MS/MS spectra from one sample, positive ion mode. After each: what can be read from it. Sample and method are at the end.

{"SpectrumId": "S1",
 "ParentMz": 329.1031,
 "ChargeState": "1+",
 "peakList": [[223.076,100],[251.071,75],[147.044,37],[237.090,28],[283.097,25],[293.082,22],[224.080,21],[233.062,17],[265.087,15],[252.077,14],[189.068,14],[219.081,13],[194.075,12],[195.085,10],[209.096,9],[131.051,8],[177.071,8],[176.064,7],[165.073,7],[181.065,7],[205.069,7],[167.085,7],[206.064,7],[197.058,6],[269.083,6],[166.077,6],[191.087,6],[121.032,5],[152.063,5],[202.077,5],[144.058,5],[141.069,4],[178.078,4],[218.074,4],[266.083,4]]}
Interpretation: Composition C18H17O6+; not identified further. Eluted at 2.7 min.
Peaks: 141.069 = C11H9+ (loss of C7H8O6) | 147.044 = C9H7O2+ (loss of C9H10O4) | 167.085 = C13H11+ (loss of C5H6O6) | 181.065 = C13H9O+ (loss of C5H8O5) | 197.058 = C13H9O2+ (loss of C5H8O4) | 209.096 = C15H13O+ (loss of C3H4O5) | 219.081 = C16H11O+ (loss of C2H6O5) | 223.076 = C15H11O2+ (loss of C3H6O4) | 237.090 = C16H13O2+ (loss of C2H4O4) | 251.071 = C16H11O3+ (loss of C2H6O3) | 265.087 = C17H13O3+ (loss of CH2O2 + H2O) | 283.097 = C17H15O4+ (loss of CH2O2) | 293.082 = C18H13O4+ (loss of 2 H2O)

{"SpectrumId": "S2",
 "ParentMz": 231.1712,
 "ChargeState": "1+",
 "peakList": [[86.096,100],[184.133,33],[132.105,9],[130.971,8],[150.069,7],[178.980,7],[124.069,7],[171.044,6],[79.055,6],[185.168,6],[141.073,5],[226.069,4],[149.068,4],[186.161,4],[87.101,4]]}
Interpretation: C11H23N2O3+; most likely C11H22N2O3 as [M+H]+. No structure assigned. Likely class: Carboxylic acids and derivatives. Eluted at 0.9 min.
Peaks: 79.055 = C6H7+ (loss of C5H16N2O3) | 86.096 = C5H12N+ (loss of C6H11NO3) | 184.133 = C10H18NO2+ (loss of CH5NO)

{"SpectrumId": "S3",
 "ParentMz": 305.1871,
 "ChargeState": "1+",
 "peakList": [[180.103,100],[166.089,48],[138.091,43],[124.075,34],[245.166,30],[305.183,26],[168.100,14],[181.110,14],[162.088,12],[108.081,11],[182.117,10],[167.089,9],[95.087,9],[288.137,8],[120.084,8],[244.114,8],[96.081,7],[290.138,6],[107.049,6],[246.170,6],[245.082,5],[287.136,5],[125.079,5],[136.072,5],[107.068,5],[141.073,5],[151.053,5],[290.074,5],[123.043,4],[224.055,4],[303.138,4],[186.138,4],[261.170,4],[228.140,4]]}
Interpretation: Composition C17H25N2O3+; not identified further. Eluted at 2.7 min.
Peaks: 95.087 = C7H11+ | 96.081 = C6H10N+ | 107.049 = C7H7O+ (loss of C10H18N2O2) | 108.081 = C7H10N+ (loss of C10H15NO3) | 123.043 = C7H7O2+ (loss of C10H18N2O) | 124.075 = C7H10NO+ (loss of C10H15NO2) | 138.091 = C8H12NO+ (loss of C9H13NO2) | 151.053 = C12H7+ (loss of C5H18N2O3) | 180.103 = C10H14NO2+ (loss of C7H11NO) | 181.110 = C10H15NO2+• | 182.117 = C10H16NO2+ (loss of C7H9NO) | 245.166 = C15H21N2O+ (loss of C2H4O2) | 305.183 = precursor

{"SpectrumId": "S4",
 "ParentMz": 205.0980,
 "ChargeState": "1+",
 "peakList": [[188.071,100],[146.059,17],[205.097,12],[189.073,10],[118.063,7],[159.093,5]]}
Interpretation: Tryptophan, C11H12N2O2, [M+H]+, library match (level 2). SMILES NC(Cc1c[nH]c2ccccc12)C(=O)O The isomer O=C(O)CNCc1c[nH]c2ccccc12 fits about as well. (Organoheterocyclic compounds > Indoles and derivatives). Eluted at 0.9 min.
Peaks: 146.059 = C9H8NO+ (loss of C2H5NO) | 188.071 = C11H10NO2+ (loss of NH3) | 205.097 = precursor

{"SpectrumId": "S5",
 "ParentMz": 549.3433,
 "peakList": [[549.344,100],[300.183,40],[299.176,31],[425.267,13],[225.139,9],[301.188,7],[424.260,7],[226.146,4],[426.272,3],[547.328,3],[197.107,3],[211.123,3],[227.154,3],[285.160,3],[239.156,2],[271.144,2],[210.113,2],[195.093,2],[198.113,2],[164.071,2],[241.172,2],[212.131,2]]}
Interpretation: Unassigned. Eluted at 3.1 min.

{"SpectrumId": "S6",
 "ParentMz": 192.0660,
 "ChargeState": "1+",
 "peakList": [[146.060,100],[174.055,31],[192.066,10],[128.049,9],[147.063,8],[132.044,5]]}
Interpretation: Composition C10H10NO3+; not identified further. Likely class: Indoles and derivatives. Eluted at 2.3 min.
Peaks: 128.049 = C9H6N+ (loss of CH2O2 + H2O) | 132.044 = C8H6NO+ (loss of C2H4O2) | 146.060 = C9H8NO+ (loss of CH2O2) | 174.055 = C10H8NO2+ (loss of H2O) | 192.066 = precursor

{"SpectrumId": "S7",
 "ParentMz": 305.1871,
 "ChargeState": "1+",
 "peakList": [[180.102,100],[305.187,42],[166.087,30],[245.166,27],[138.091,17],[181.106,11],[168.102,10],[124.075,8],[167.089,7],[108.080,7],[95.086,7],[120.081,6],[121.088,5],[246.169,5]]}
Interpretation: Composition C17H25N2O3+; not identified further. Eluted at 2.7 min.
Peaks: 95.086 = C7H11+ | 108.080 = C7H10N+ (loss of C10H15NO3) | 120.081 = C8H10N+ (loss of C9H15NO3) | 124.075 = C7H10NO+ (loss of C10H15NO2) | 138.091 = C8H12NO+ (loss of C9H13NO2) | 166.087 = C9H12NO2+ (loss of C8H13NO) | 168.102 = C9H14NO2+ (loss of C8H11NO) | 180.102 = C10H14NO2+ (loss of C7H11NO) | 305.187 = precursor

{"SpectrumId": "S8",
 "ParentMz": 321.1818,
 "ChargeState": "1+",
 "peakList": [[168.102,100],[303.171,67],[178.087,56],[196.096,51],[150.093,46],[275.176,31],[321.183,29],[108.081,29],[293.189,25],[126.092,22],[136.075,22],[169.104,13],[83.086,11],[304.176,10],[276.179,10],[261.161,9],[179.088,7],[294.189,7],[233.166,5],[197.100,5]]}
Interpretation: C17H25N2O4+; most likely C17H24N2O4 as [M+H]+. No structure assigned. Eluted at 2.8 min.
Peaks: 83.086 = C6H11+ | 108.081 = C7H10N+ | 126.092 = C7H12NO+ (loss of C10H13NO3) | 136.075 = C8H10NO+ (loss of C9H15NO3) | 168.102 = C9H14NO2+ (loss of C8H11NO2) | 178.087 = C10H12NO2+ (loss of C7H13NO2) | 196.096 = C10H14NO3+ (loss of C7H11NO) | 233.166 = C14H21N2O+ (loss of C3H4O3) | 261.161 = C15H21N2O2+ (loss of C2H4O2) | 275.176 = C16H23N2O2+ (loss of CH2O2) | 303.171 = C17H23N2O3+ (loss of H2O) | 321.183 = precursor

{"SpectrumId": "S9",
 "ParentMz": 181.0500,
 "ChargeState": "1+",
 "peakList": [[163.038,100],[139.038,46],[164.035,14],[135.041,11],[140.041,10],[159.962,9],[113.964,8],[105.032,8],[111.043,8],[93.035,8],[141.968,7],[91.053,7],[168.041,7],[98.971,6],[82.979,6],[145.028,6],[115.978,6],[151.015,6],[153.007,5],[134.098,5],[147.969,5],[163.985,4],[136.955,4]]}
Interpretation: C9H9O4+; most likely C9H8O4 as [M+H]+. No structure assigned. Eluted at 1.8 min.
Peaks: 91.053 = C7H7+ (loss of C2H2O4) | 105.032 = C7H5O+ (loss of C2H4O3) | 139.038 = C7H7O3+ (loss of C2H2O) | 145.028 = C9H5O2+ (loss of 2 H2O) | 163.038 = C9H7O3+ (loss of H2O)

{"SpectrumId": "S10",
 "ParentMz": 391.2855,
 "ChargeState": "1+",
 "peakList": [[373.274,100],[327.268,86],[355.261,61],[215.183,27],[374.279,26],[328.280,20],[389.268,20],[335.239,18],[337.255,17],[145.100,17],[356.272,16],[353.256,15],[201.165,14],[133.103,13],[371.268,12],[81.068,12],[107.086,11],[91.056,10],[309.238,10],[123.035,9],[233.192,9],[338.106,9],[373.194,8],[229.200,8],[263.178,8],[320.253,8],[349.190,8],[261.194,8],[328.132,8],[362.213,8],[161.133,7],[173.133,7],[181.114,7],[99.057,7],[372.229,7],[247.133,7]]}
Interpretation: Composition C24H39O4+; not identified further. Eluted at 3.6 min.
Peaks: 107.086 = C8H11+ | 145.100 = C11H13+ | 161.133 = C12H17+ | 173.133 = C13H17+ | 247.133 = C15H19O3+ (loss of C9H20O) | 327.268 = C23H35O+ (loss of CH2O2 + H2O) | 355.261 = C24H35O2+ (loss of 2 H2O) | 356.272 = C24H36O2+• | 373.274 = C24H37O3+ (loss of H2O)

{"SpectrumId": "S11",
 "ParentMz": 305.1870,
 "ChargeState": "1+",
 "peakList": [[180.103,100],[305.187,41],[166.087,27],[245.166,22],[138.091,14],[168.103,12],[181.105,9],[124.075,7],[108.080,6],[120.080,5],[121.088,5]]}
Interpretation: Composition C17H25N2O3+; not identified further. Eluted at 2.7 min.
Peaks: 108.080 = C7H10N+ (loss of C10H15NO3) | 120.080 = C8H10N+ (loss of C9H15NO3) | 124.075 = C7H10NO+ (loss of C10H15NO2) | 138.091 = C8H12NO+ (loss of C9H13NO2) | 166.087 = C9H12NO2+ (loss of C8H13NO) | 180.103 = C10H14NO2+ (loss of C7H11NO) | 305.187 = precursor

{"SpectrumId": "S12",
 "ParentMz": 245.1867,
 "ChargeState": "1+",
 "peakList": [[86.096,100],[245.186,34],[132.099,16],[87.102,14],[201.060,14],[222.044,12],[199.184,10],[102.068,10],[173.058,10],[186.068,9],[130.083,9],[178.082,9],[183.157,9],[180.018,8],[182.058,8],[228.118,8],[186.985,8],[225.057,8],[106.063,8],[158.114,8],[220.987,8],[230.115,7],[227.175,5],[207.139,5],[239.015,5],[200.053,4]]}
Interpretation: C12H25N2O3+; most likely C12H24N2O3 as [M+H]+. No structure assigned. Likely class: Carboxylic acids and derivatives. Eluted at 1.7 min.
Possible structures for C12H24N2O3 [M+H]+ (probability): Leucylleucine, CC(C)CC(N)C(=O)NC(CC(C)C)C(=O)O: 0.26 | H-Leu-Ile-OH, CCC(C)C(NC(=O)C(N)CC(C)C)C(=O)O: 0.08 | something else: 0.66
Peaks: 86.096 = C5H12N+ (loss of C7H13NO3) | 227.175 = C12H23N2O2+ (loss of H2O) | 245.186 = precursor

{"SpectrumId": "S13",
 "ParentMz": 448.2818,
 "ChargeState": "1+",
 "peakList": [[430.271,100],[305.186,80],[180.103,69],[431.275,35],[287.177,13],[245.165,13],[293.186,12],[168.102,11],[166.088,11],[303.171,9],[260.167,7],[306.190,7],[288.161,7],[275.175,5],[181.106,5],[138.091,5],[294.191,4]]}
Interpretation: Composition C24H38N3O5+; not identified further. Likely class: Tetrapyrroles and derivatives. Eluted at 3.0 min.
Peaks: 138.091 = C8H12NO+ | 168.102 = C9H14NO2+ | 180.103 = C10H14NO2+ | 245.165 = C15H21N2O+ | 275.175 = C16H23N2O2+ (loss of C8H15NO3) | 287.177 = C17H23N2O2+ (loss of C7H15NO3) | 288.161 = C17H22NO3+ (loss of C7H16N2O2) | 293.186 = C16H25N2O3+ (loss of C8H13NO2) | 303.171 = C17H23N2O3+ (loss of C7H15NO2) | 305.186 = C17H25N2O3+ (loss of C7H13NO2) | 430.271 = C24H36N3O4+ (loss of H2O)

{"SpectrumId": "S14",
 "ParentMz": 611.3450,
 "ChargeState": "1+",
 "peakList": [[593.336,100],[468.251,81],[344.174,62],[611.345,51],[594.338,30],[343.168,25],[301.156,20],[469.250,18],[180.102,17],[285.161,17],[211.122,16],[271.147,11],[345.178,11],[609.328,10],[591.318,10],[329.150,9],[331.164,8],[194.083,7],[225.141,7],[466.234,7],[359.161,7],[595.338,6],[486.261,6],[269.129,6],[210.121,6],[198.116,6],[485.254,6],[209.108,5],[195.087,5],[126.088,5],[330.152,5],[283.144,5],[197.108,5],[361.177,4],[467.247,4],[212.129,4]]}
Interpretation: C33H47N4O7+; most likely C33H46N4O7 as [M+H]+. No structure assigned. Likely class: Tetrapyrroles and derivatives. Eluted at 2.8 min.
Possible structures for C33H46N4O7 [M+H]+ (probability): CCC1C(C=C2NC(Cc3[nH]c(CC4NC(=O)C(C(C)O)=C4C)c(C)c3CCC(=O)O)=C(CCC(=O)O)C2C)NC(=O)C1C: 0.06 | CC=C1C(O)NC(Cc2[nH]c(C=c3[nH]c(=C(O)C4NC(=O)C(C)C4CC)c(C)c3CCC(=O)O)c(CCC(=O)O)c2C)C1C: 0.06 | something else: 0.88
Peaks: 180.102 = C10H14NO2+ | 197.108 = C13H13N2+ | 209.108 = C14H13N2+ | 211.122 = C14H15N2+ | 212.129 = C11H18NO3+ | 269.129 = C16H17N2O2+ | 271.147 = C21H19+ | 283.144 = C17H19N2O2+ | 285.161 = C17H21N2O2+ | 329.150 = C18H21N2O4+ | 331.164 = C18H23N2O4+ | 344.174 = C22H22N3O+ | 359.161 = C19H23N2O5+ | 361.177 = C19H25N2O5+ | 467.247 = C22H35N4O7+ (loss of C11H12) | 469.250 = C30H33N2O3+ (loss of C3H14N2O4) | 485.254 = C28H37O7+ (loss of C5H10N4) | 593.336 = C33H45N4O6+ (loss of H2O) | 611.345 = precursor

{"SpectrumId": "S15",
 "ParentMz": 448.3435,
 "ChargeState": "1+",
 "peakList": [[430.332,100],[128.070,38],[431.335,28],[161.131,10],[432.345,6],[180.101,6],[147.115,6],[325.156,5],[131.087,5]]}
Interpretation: Composition C27H46NO4+; not identified further. Likely class: Steroids and steroid derivatives. Eluted at 2.9 min.
Peaks: 128.070 = C6H10NO2+ | 161.131 = C12H17+ | 180.101 = C10H14NO2+ | 430.332 = C27H44NO3+ (loss of H2O)

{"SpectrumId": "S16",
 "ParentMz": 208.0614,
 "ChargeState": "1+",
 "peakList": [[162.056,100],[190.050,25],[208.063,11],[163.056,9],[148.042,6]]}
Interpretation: C10H10NO4+; most likely C10H9NO4 as [M+H]+. No structure assigned. Eluted at 1.5 min.
Possible structures for C10H9NO4 [M+H]+ (probability): 2-(6-hydroxy-2-oxo-1,3-dihydroindol-3-yl)acetic acid, O=C(O)CC1C(=O)Nc2cc(O)ccc21: 0.08 | 2-(7-hydroxy-2-oxo-1,3-dihydroindol-3-yl)acetic acid, O=C(O)CC1C(=O)Nc2c(O)cccc21: 0.07 | 2-(5-hydroxy-2-oxo-1,3-dihydroindol-3-yl)acetic acid, O=C(O)CC1C(=O)Nc2ccc(O)cc21 (in silico): 0.05 | something else: 0.80
Peaks: 162.056 = C9H8NO2+ (loss of CH2O2) | 190.050 = C10H8NO3+ (loss of H2O)

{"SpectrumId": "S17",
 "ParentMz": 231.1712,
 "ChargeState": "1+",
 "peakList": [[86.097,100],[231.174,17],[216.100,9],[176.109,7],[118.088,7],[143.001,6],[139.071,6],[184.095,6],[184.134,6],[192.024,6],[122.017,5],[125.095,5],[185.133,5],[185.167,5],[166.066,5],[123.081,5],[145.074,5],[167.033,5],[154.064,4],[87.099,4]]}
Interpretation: C11H23N2O3+; most likely C11H22N2O3 as [M+H]+. No structure assigned. Likely class: Carboxylic acids and derivatives. Eluted at 0.9 min.
Peaks: 86.097 = C5H12N+ (loss of C6H11NO3) | 123.081 = C8H11O+ (loss of C3H12N2O2) | 184.134 = C10H18NO2+ (loss of CH5NO)

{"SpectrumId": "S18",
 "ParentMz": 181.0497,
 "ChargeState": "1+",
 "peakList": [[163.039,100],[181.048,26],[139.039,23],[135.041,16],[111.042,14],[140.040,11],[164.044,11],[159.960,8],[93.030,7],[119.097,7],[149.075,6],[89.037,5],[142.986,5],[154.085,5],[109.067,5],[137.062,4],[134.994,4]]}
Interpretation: C9H9O4+; most likely C9H8O4 as [M+H]+. No structure assigned. Eluted at 1.8 min.
Peaks: 139.039 = C7H7O3+ (loss of C2H2O) | 163.039 = C9H7O3+ (loss of H2O) | 181.048 = precursor
